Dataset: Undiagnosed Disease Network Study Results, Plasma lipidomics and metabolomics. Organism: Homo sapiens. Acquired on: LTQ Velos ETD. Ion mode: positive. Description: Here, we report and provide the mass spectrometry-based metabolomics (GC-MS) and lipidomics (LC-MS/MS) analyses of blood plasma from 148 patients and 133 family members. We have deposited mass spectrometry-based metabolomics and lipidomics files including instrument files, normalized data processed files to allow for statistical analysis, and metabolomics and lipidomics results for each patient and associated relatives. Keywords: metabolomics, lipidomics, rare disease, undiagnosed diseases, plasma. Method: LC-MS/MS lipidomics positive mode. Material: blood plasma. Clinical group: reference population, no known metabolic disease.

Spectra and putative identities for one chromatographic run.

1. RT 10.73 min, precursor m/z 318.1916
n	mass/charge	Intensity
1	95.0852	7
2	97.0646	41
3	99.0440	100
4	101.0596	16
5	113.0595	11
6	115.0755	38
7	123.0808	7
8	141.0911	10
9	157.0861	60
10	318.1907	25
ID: Ion formula C15H28NO6+; adduct and structure open.
Fragment ions: m/z 95.0852 C7H11+; m/z 97.0646 C6H9O+; m/z 99.0440 C5H7O2+; m/z 101.0596 C5H9O2+; m/z 113.0595 C6H9O2+; m/z 115.0755 C6H11O2+; m/z 123.0808 C8H11O+; m/z 141.0911 C8H13O2+; m/z 157.0861 C8H13O3+; m/z 318.1907 C15H28NO6+ (precursor)

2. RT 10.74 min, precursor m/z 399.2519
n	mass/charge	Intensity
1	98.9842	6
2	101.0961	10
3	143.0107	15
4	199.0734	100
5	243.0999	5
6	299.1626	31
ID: Tri(butoxyethyl)phosphate, C18H39O7P, [M+H]+, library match (level 2). SMILES C(COCCCC)OP(=O)(OCCOCCCC)OCCOCCCC. Class: Organic acids and derivatives > Organic phosphoric acids and derivatives.
Fragment ions: m/z 98.9842 H4O4P+; m/z 101.0961 C6H13O+ from *CCOCCCC; m/z 143.0107 C2H8O5P+; m/z 199.0734 C6H16O5P+; m/z 243.0999 C8H20O6P+; m/z 299.1626 C12H28O6P+ from *OP(=O)(OCCOCCCC)OCCOCCCC

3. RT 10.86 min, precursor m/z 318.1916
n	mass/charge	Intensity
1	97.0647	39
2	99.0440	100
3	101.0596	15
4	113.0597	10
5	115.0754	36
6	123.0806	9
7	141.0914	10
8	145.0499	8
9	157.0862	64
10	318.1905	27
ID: Ion formula C15H28NO6+; adduct and structure open.
Fragment ions: m/z 97.0647 C6H9O+; m/z 99.0440 C5H7O2+; m/z 101.0596 C5H9O2+; m/z 113.0597 C6H9O2+; m/z 115.0754 C6H11O2+; m/z 123.0806 C8H11O+; m/z 141.0914 C8H13O2+; m/z 145.0499 C6H9O4+; m/z 157.0862 C8H13O3+; m/z 318.1905 C15H28NO6+ (precursor)

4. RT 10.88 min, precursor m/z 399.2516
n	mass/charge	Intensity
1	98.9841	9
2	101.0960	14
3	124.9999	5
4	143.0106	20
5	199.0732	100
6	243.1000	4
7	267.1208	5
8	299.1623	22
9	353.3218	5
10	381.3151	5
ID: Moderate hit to Tri(butoxyethyl)phosphate, CCCCOCCOP(=O)(OCCOCCCC)OCCOCCCC; C18H39O7P as [M+H]+. The formula is firmer than the structure. Compound class: Organic acids and derivatives / Organic phosphoric acids and derivatives.
Fragment ions: m/z 98.9841 H4O4P+; m/z 101.0960 C6H13O+; m/z 124.9999 C2H6O4P+; m/z 143.0106 C2H8O5P+; m/z 199.0732 C6H16O5P+; m/z 243.1000 C8H20O6P+; m/z 299.1623 C12H28O6P+

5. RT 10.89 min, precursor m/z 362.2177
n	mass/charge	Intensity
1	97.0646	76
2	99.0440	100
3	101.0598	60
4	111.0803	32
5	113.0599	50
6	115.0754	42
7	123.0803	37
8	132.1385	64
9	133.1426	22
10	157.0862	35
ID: Ion formula C17H32NO7+; adduct and structure open.
Fragment ions: m/z 97.0646 C6H9O+; m/z 99.0440 C5H7O2+; m/z 101.0598 C5H9O2+; m/z 111.0803 C7H11O+; m/z 113.0599 C6H9O2+; m/z 115.0754 C6H11O2+; m/z 123.0803 C8H11O+; m/z 157.0862 C8H13O3+

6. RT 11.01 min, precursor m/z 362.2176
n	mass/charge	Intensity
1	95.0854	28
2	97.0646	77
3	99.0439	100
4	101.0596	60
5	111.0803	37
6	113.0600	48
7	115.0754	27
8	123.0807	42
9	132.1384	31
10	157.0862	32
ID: Ion formula C17H32NO7+; adduct and structure open.
Fragment ions: m/z 95.0854 C7H11+; m/z 97.0646 C6H9O+; m/z 99.0439 C5H7O2+; m/z 101.0596 C5H9O2+; m/z 111.0803 C7H11O+; m/z 113.0600 C6H9O2+; m/z 115.0754 C6H11O2+; m/z 123.0807 C8H11O+; m/z 157.0862 C8H13O3+

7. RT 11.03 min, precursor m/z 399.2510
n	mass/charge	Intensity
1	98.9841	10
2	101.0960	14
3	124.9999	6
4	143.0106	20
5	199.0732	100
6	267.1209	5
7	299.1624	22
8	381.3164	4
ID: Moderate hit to Tri(butoxyethyl)phosphate, CCCCOCCOP(=O)(OCCOCCCC)OCCOCCCC; C18H39O7P as [M+H]+. The formula is firmer than the structure. Compound class: Organic phosphoric acids and derivatives.
Fragment ions: m/z 98.9841 H4O4P+; m/z 101.0960 C6H13O+; m/z 124.9999 C2H6O4P+; m/z 143.0106 C2H8O5P+; m/z 199.0732 C6H16O5P+; m/z 299.1624 C12H28O6P+

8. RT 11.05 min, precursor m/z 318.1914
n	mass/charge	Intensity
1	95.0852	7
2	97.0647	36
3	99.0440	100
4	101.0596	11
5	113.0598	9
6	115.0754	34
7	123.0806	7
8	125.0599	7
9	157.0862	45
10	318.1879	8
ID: C15H28NO6+; most likely C15H24O6 as [M+NH4]+. No structure assigned.
Fragment ions: m/z 95.0852 C7H11+; m/z 97.0647 C6H9O+; m/z 99.0440 C5H7O2+; m/z 101.0596 C5H9O2+; m/z 113.0598 C6H9O2+; m/z 115.0754 C6H11O2+; m/z 123.0806 C8H11O+; m/z 125.0599 C7H9O2+; m/z 157.0862 C8H13O3+; m/z 318.1879 C15H28NO6+ (precursor)

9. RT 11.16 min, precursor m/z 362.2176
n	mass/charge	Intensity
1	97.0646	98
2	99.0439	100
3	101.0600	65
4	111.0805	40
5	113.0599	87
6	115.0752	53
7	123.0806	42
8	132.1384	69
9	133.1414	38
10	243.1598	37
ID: Ion formula C17H32NO7+; adduct and structure open.
Fragment ions: m/z 97.0646 C6H9O+; m/z 99.0439 C5H7O2+; m/z 101.0600 C5H9O2+; m/z 111.0805 C7H11O+; m/z 113.0599 C6H9O2+; m/z 115.0752 C6H11O2+; m/z 123.0806 C8H11O+; m/z 243.1598 C13H23O4+

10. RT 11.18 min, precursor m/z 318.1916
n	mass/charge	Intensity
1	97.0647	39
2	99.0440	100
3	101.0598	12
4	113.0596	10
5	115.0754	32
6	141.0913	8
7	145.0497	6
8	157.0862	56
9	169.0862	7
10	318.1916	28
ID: Ion formula C15H28NO6+; adduct and structure open.
Fragment ions: m/z 97.0647 C6H9O+; m/z 99.0440 C5H7O2+; m/z 101.0598 C5H9O2+; m/z 113.0596 C6H9O2+; m/z 115.0754 C6H11O2+; m/z 141.0913 C8H13O2+; m/z 145.0497 C6H9O4+; m/z 157.0862 C8H13O3+; m/z 169.0862 C9H13O3+; m/z 318.1916 C15H28NO6+ (precursor)

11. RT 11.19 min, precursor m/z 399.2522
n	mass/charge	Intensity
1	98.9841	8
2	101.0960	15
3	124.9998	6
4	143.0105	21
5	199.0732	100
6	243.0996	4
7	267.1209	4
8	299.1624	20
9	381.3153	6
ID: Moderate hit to Tri(butoxyethyl)phosphate, CCCCOCCOP(=O)(OCCOCCCC)OCCOCCCC; C18H39O7P as [M+H]+. The formula is firmer than the structure. Class: Organic acids and derivatives > Organic phosphoric acids and derivatives.
Fragment ions: m/z 98.9841 H4O4P+; m/z 101.0960 C6H13O+; m/z 124.9998 C2H6O4P+; m/z 143.0105 C2H8O5P+; m/z 199.0732 C6H16O5P+; m/z 243.0996 C8H20O6P+; m/z 299.1624 C12H28O6P+

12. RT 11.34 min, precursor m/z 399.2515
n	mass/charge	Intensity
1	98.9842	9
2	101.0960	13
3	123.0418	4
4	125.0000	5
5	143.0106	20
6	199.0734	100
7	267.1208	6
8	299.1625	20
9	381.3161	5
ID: C18H39O7P, [M+H]+: Tri(butoxyethyl)phosphate or an isomer (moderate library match). CCCCOCCOP(=O)(OCCOCCCC)OCCOCCCC. Class: Organic acids and derivatives > Organic phosphoric acids and derivatives.
Fragment ions: m/z 98.9842 H4O4P+; m/z 101.0960 C6H13O+; m/z 125.0000 C2H6O4P+; m/z 143.0106 C2H8O5P+; m/z 199.0734 C6H16O5P+; m/z 299.1625 C12H28O6P+

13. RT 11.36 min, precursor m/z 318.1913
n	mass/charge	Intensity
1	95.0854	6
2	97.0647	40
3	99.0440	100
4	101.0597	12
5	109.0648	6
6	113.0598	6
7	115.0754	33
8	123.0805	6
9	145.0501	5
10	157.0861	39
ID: C15H28NO6+; most likely C15H24O6 as [M+NH4]+. No structure assigned.
Fragment ions: m/z 95.0854 C7H11+; m/z 97.0647 C6H9O+; m/z 99.0440 C5H7O2+; m/z 101.0597 C5H9O2+; m/z 109.0648 C7H9O+; m/z 113.0598 C6H9O2+; m/z 115.0754 C6H11O2+; m/z 123.0805 C8H11O+; m/z 145.0501 C6H9O4+; m/z 157.0861 C8H13O3+

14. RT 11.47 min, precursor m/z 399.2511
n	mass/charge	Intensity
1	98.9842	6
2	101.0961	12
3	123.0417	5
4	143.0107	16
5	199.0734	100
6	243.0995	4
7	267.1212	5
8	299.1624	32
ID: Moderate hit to Tri(butoxyethyl)phosphate, C(CC)COCCOP(=O)(OCCOCCCC)OCCOCCCC; C18H39O7P as [M+H]+. The formula is firmer than the structure. (Organic acids and derivatives > Organic phosphoric acids and derivatives).
Fragment ions: m/z 98.9842 H4O4P+; m/z 101.0961 C6H13O+; m/z 143.0107 C2H8O5P+; m/z 199.0734 C6H16O5P+; m/z 243.0995 C8H20O6P+; m/z 299.1624 C12H28O6P+

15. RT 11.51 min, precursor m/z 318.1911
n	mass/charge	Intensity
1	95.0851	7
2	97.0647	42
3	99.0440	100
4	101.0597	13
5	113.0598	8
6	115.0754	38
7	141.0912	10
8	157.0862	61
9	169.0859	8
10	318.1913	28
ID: Ion formula C15H28NO6+; adduct and structure open.
Fragment ions: m/z 95.0851 C7H11+; m/z 97.0647 C6H9O+; m/z 99.0440 C5H7O2+; m/z 101.0597 C5H9O2+; m/z 113.0598 C6H9O2+; m/z 115.0754 C6H11O2+; m/z 141.0912 C8H13O2+; m/z 157.0862 C8H13O3+; m/z 169.0859 C9H13O3+; m/z 318.1913 C15H28NO6+ (precursor)

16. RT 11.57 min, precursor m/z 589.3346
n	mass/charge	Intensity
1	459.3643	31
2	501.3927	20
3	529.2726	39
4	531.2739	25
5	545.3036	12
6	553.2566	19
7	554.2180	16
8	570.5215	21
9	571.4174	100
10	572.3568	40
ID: No annotation.

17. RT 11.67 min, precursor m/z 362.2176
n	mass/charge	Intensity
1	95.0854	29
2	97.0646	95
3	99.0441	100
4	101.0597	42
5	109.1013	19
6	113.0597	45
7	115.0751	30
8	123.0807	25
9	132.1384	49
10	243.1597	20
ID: Ion formula C17H32NO7+; adduct and structure open.
Fragment ions: m/z 95.0854 C7H11+; m/z 97.0646 C6H9O+; m/z 99.0441 C5H7O2+; m/z 101.0597 C5H9O2+; m/z 109.1013 C8H13+; m/z 113.0597 C6H9O2+; m/z 115.0751 C6H11O2+; m/z 123.0807 C8H11O+; m/z 243.1597 C13H23O4+

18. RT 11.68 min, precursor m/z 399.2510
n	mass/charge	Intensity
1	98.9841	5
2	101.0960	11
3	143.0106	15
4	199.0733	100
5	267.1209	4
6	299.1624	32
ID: C18H39O7P, seen as [M+H]+. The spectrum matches Tri(butoxyethyl)phosphate, CCCCOCCOP(=O)(OCCOCCCC)OCCOCCCC (MSI level 2). Class: Organic acids and derivatives / Organic phosphoric acids and derivatives.
Fragment ions: m/z 98.9841 H4O4P+; m/z 101.0960 C6H13O+ from *CCOCCCC; m/z 143.0106 C2H8O5P+; m/z 199.0733 C6H16O5P+; m/z 299.1624 C12H28O6P+ from *OP(=O)(OCCOCCCC)OCCOCCCC

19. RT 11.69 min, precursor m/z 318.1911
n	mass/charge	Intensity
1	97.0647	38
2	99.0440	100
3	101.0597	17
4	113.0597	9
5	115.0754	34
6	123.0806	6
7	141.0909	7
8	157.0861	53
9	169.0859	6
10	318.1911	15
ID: Ion formula C15H28NO6+; adduct and structure open.
Fragment ions: m/z 97.0647 C6H9O+; m/z 99.0440 C5H7O2+; m/z 101.0597 C5H9O2+; m/z 113.0597 C6H9O2+; m/z 115.0754 C6H11O2+; m/z 123.0806 C8H11O+; m/z 141.0909 C8H13O2+; m/z 157.0861 C8H13O3+; m/z 169.0859 C9H13O3+; m/z 318.1911 C15H28NO6+ (precursor)

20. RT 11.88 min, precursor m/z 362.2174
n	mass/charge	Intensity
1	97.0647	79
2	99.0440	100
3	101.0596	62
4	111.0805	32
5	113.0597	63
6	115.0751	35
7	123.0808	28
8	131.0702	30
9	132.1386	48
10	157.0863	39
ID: Ion formula C17H32NO7+; adduct and structure open.
Fragment ions: m/z 97.0647 C6H9O+; m/z 99.0440 C5H7O2+; m/z 101.0596 C5H9O2+; m/z 111.0805 C7H11O+; m/z 113.0597 C6H9O2+; m/z 115.0751 C6H11O2+; m/z 123.0808 C8H11O+; m/z 131.0702 C6H11O3+; m/z 157.0863 C8H13O3+

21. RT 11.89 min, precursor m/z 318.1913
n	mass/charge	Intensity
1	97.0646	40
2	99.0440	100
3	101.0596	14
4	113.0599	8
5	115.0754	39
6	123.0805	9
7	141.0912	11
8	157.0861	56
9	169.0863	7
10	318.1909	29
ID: Ion formula C15H28NO6+; adduct and structure open.
Fragment ions: m/z 97.0646 C6H9O+; m/z 99.0440 C5H7O2+; m/z 101.0596 C5H9O2+; m/z 113.0599 C6H9O2+; m/z 115.0754 C6H11O2+; m/z 123.0805 C8H11O+; m/z 141.0912 C8H13O2+; m/z 157.0861 C8H13O3+; m/z 169.0863 C9H13O3+; m/z 318.1909 C15H28NO6+ (precursor)

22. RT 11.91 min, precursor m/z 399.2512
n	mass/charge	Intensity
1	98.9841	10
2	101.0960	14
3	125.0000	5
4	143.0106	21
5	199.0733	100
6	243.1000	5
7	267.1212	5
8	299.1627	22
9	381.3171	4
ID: Formula C18H39O7P, ion [M+H]+. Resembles Tri(butoxyethyl)phosphate (CCCCOCCOP(=O)(OCCOCCCC)OCCOCCCC) but not peak for peak; possibly an isomer. Compound class: Organic acids and derivatives > Organic phosphoric acids and derivatives.
Fragment ions: m/z 98.9841 H4O4P+; m/z 101.0960 C6H13O+; m/z 125.0000 C2H6O4P+; m/z 143.0106 C2H8O5P+; m/z 199.0733 C6H16O5P+; m/z 243.1000 C8H20O6P+; m/z 299.1627 C12H28O6P+

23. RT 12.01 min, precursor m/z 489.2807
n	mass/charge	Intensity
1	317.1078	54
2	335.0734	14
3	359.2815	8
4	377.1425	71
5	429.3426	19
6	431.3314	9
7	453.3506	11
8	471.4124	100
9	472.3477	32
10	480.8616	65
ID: Unknown.

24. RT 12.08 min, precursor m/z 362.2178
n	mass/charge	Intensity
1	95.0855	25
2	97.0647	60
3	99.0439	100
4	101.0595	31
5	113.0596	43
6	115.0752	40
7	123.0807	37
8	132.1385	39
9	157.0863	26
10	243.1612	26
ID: Ion formula C17H32NO7+; adduct and structure open.
Fragment ions: m/z 95.0855 C7H11+; m/z 97.0647 C6H9O+; m/z 99.0439 C5H7O2+; m/z 101.0595 C5H9O2+; m/z 113.0596 C6H9O2+; m/z 115.0752 C6H11O2+; m/z 123.0807 C8H11O+; m/z 157.0863 C8H13O3+; m/z 243.1612 C16H21NO+•

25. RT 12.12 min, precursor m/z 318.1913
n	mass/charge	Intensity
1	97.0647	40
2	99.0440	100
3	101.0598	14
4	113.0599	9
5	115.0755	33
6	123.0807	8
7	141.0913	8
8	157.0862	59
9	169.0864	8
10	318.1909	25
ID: Ion formula C15H28NO6+; adduct and structure open.
Fragment ions: m/z 97.0647 C6H9O+; m/z 99.0440 C5H7O2+; m/z 101.0598 C5H9O2+; m/z 113.0599 C6H9O2+; m/z 115.0755 C6H11O2+; m/z 123.0807 C8H11O+; m/z 141.0913 C8H13O2+; m/z 157.0862 C8H13O3+; m/z 169.0864 C9H13O3+; m/z 318.1909 C15H28NO6+ (precursor)

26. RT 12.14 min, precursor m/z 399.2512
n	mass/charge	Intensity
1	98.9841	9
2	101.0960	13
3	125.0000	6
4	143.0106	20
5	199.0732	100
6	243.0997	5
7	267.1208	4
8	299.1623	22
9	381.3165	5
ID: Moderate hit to Tri(butoxyethyl)phosphate, P(=O)(OCCOCCCC)(OCCOCCCC)OCCOCCCC; C18H39O7P as [M+H]+. The formula is firmer than the structure. Class: Organic acids and derivatives > Organic phosphoric acids and derivatives.
Fragment ions: m/z 98.9841 H4O4P+; m/z 101.0960 C6H13O+; m/z 125.0000 C2H6O4P+; m/z 143.0106 C2H8O5P+; m/z 199.0732 C6H16O5P+; m/z 243.0997 C8H20O6P+; m/z 299.1623 C12H28O6P+

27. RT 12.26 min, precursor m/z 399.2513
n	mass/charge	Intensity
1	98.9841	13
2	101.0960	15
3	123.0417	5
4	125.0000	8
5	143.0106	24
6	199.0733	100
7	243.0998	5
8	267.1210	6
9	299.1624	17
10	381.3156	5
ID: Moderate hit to Tri(butoxyethyl)phosphate, C(COP(=O)(OCCOCCCC)OCCOCCCC)OCCCC; C18H39O7P as [M+H]+. The formula is firmer than the structure. Compound class: Organic phosphoric acids and derivatives.
Fragment ions: m/z 125.0000 C2H6O4P+; m/z 143.0106 C2H8O5P+; m/z 199.0733 C6H16O5P+; m/z 243.0998 C8H20O6P+; m/z 299.1624 C12H28O6P+

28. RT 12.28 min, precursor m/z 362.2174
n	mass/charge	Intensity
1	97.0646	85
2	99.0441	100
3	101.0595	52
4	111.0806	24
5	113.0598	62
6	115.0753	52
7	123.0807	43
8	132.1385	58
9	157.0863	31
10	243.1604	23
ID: Ion formula C17H32NO7+; adduct and structure open.
Fragment ions: m/z 97.0646 C6H9O+; m/z 99.0441 C5H7O2+; m/z 101.0595 C5H9O2+; m/z 111.0806 C7H11O+; m/z 113.0598 C6H9O2+; m/z 115.0753 C6H11O2+; m/z 123.0807 C8H11O+; m/z 157.0863 C8H13O3+; m/z 243.1604 C13H23O4+

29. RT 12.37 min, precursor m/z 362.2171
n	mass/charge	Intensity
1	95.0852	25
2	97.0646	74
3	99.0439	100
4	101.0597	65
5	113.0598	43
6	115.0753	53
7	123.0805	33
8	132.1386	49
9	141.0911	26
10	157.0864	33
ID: Ion formula C17H32NO7+; adduct and structure open.
Fragment ions: m/z 95.0852 C7H11+; m/z 97.0646 C6H9O+; m/z 99.0439 C5H7O2+; m/z 101.0597 C5H9O2+; m/z 113.0598 C6H9O2+; m/z 115.0753 C6H11O2+; m/z 123.0805 C8H11O+; m/z 141.0911 C8H13O2+; m/z 157.0864 C8H13O3+

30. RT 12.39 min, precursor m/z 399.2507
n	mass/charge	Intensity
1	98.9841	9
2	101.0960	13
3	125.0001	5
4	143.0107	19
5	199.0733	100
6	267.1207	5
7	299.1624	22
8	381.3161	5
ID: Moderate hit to Tri(butoxyethyl)phosphate, CCCCOCCOP(=O)(OCCOCCCC)OCCOCCCC; C18H39O7P as [M+H]+. The formula is firmer than the structure. Compound class: Organic acids and derivatives / Organic phosphoric acids and derivatives.
Fragment ions: m/z 98.9841 H4O4P+; m/z 101.0960 C6H13O+; m/z 125.0001 C2H6O4P+; m/z 143.0107 C2H8O5P+; m/z 199.0733 C6H16O5P+; m/z 299.1624 C12H28O6P+

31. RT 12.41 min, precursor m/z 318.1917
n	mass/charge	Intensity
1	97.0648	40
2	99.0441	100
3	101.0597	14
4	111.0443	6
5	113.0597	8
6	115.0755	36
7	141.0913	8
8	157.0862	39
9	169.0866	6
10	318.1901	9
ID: C15H28NO6+; most likely C15H24O6 as [M+NH4]+. No structure assigned.
Fragment ions: m/z 97.0648 C6H9O+; m/z 99.0441 C5H7O2+; m/z 101.0597 C5H9O2+; m/z 111.0443 C6H7O2+; m/z 113.0597 C6H9O2+; m/z 115.0755 C6H11O2+; m/z 141.0913 C8H13O2+; m/z 157.0862 C8H13O3+; m/z 169.0866 C9H13O3+; m/z 318.1901 C15H28NO6+ (precursor)

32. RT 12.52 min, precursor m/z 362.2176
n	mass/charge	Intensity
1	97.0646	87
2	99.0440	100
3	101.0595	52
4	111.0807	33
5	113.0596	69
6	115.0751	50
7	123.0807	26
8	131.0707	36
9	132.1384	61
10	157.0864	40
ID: Ion formula C17H32NO7+; adduct and structure open.
Fragment ions: m/z 97.0646 C6H9O+; m/z 99.0440 C5H7O2+; m/z 101.0595 C5H9O2+; m/z 111.0807 C7H11O+; m/z 113.0596 C6H9O2+; m/z 115.0751 C6H11O2+; m/z 123.0807 C8H11O+; m/z 131.0707 C6H11O3+; m/z 157.0864 C8H13O3+

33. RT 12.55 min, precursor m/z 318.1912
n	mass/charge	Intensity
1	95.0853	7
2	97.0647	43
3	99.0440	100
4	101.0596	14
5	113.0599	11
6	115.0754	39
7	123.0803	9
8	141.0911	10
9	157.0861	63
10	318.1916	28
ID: Ion formula C15H28NO6+; adduct and structure open.
Fragment ions: m/z 95.0853 C7H11+; m/z 97.0647 C6H9O+; m/z 99.0440 C5H7O2+; m/z 101.0596 C5H9O2+; m/z 113.0599 C6H9O2+; m/z 115.0754 C6H11O2+; m/z 123.0803 C8H11O+; m/z 141.0911 C8H13O2+; m/z 157.0861 C8H13O3+; m/z 318.1916 C15H28NO6+ (precursor)

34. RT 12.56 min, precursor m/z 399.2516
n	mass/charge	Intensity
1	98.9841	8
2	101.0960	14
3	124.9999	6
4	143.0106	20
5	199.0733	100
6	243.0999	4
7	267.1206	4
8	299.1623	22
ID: Tentative: Tri(butoxyethyl)phosphate (C18H39O7P, [M+H]+), C(CCC)OCCOP(=O)(OCCOCCCC)OCCOCCCC, or a close isomer. Class: Organic phosphoric acids and derivatives.
Fragment ions: m/z 98.9841 H4O4P+; m/z 101.0960 C6H13O+; m/z 124.9999 C2H6O4P+; m/z 143.0106 C2H8O5P+; m/z 199.0733 C6H16O5P+; m/z 243.0999 C8H20O6P+; m/z 299.1623 C12H28O6P+

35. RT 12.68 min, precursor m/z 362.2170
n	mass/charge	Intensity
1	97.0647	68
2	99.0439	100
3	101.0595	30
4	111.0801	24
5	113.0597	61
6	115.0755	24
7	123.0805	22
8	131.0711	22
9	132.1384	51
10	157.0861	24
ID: Ion formula C17H32NO7+; adduct and structure open.
Fragment ions: m/z 97.0647 C6H9O+; m/z 99.0439 C5H7O2+; m/z 101.0595 C5H9O2+; m/z 111.0801 C7H11O+; m/z 113.0597 C6H9O2+; m/z 115.0755 C6H11O2+; m/z 123.0805 C8H11O+; m/z 131.0711 C6H11O3+; m/z 157.0861 C8H13O3+

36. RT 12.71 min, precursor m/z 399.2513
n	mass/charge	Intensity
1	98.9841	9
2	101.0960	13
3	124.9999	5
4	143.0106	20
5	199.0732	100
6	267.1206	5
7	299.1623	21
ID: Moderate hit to Tri(butoxyethyl)phosphate, CCCCOCCOP(=O)(OCCOCCCC)OCCOCCCC; C18H39O7P as [M+H]+. The formula is firmer than the structure. Compound class: Organic acids and derivatives > Organic phosphoric acids and derivatives.
Fragment ions: m/z 98.9841 H4O4P+; m/z 101.0960 C6H13O+; m/z 124.9999 C2H6O4P+; m/z 143.0106 C2H8O5P+; m/z 199.0732 C6H16O5P+; m/z 299.1623 C12H28O6P+

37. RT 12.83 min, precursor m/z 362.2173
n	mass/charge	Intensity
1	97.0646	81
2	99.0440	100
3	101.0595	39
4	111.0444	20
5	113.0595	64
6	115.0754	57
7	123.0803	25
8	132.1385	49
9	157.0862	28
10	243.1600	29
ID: Ion formula C17H32NO7+; adduct and structure open.
Fragment ions: m/z 97.0646 C6H9O+; m/z 99.0440 C5H7O2+; m/z 101.0595 C5H9O2+; m/z 111.0444 C6H7O2+; m/z 113.0595 C6H9O2+; m/z 115.0754 C6H11O2+; m/z 123.0803 C8H11O+; m/z 157.0862 C8H13O3+; m/z 243.1600 C13H23O4+

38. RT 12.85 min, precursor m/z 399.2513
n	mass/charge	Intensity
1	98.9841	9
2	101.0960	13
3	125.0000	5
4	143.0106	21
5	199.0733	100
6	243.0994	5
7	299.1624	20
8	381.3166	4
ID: Level 3: C18H39O7P | [M+H]+ | Tri(butoxyethyl)phosphate or isomer | CCCCOCCOP(=O)(OCCOCCCC)OCCOCCCC. Compound class: Organic phosphoric acids and derivatives.
Fragment ions: m/z 125.0000 C2H6O4P+; m/z 143.0106 C2H8O5P+; m/z 199.0733 C6H16O5P+; m/z 243.0994 C8H20O6P+; m/z 299.1624 C12H28O6P+
